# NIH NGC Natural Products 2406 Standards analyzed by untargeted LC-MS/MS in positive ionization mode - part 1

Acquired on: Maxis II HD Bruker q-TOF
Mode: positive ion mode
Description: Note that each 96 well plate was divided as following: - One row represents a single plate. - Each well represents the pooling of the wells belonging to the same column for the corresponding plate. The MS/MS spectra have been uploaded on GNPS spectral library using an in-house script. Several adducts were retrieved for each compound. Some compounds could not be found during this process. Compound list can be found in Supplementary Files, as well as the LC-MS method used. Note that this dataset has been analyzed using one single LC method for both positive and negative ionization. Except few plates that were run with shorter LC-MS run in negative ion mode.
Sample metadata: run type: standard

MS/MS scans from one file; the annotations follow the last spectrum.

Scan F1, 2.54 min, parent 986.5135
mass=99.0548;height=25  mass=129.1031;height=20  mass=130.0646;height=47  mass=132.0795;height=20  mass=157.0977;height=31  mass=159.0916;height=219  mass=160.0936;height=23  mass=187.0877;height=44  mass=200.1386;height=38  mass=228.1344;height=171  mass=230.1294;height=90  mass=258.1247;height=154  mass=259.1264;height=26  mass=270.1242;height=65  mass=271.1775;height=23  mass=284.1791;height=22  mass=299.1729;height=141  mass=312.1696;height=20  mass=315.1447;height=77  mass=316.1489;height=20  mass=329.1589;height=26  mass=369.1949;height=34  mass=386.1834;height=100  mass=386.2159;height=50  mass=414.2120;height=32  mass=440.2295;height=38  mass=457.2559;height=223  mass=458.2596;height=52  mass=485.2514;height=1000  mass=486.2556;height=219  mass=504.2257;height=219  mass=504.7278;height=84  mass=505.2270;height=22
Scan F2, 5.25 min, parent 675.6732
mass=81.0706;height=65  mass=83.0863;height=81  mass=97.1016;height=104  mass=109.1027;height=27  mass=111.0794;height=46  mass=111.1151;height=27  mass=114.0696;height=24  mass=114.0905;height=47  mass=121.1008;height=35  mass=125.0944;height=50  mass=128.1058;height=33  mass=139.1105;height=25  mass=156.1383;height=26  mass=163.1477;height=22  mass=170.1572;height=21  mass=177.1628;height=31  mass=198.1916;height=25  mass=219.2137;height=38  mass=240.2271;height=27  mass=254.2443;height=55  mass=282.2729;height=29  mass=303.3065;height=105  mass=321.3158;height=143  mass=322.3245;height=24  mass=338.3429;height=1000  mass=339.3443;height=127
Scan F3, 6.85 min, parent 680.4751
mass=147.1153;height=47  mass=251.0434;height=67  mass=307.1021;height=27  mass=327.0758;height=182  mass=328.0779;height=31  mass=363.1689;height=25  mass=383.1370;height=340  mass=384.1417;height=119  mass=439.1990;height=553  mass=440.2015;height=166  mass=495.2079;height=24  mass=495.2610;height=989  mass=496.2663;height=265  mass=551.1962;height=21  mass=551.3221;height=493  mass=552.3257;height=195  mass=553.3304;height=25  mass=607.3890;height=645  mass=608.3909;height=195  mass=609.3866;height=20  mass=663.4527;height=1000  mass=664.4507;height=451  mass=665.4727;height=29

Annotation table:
F1 (986.5135): Composition C48H68N13O10+; not identified further.
Annotated peaks: 130.0646 = C9H8N+; 159.0916 = C10H11N2+; 187.0877 = C11H11N2O+; 228.1344 = C10H18N3O3+
F2 (675.6732): Composition C44H87N2O2+; not identified further. Class: Fatty Acyls.
Annotated peaks: 81.0706 = C6H9+; 83.0863 = C6H11+; 97.1016 = C7H13+; 111.0794 = C7H11O+; 114.0905 = C6H12NO+; 125.0944 = C8H13O+; 303.3065 = C22H39+; 321.3158 = C22H41O+; 338.3429 = C22H44NO+
F3 (680.4751): Composition C42H67NO4P+; not identified further. Class: Organic phosphoric acids and derivatives.
Annotated peaks: 147.1153 = C11H15+; 327.0758 = C18H16O4P+; 383.1370 = C22H24O4P+; 439.1990 = C26H32O4P+; 495.2610 = C30H40O4P+; 551.3221 = C34H48O4P+; 607.3890 = C38H56O4P+ loss of C4H11N; 663.4527 = C42H64O4P+ loss of NH3; 664.4507 = C41H63NO4P+ loss of CH4
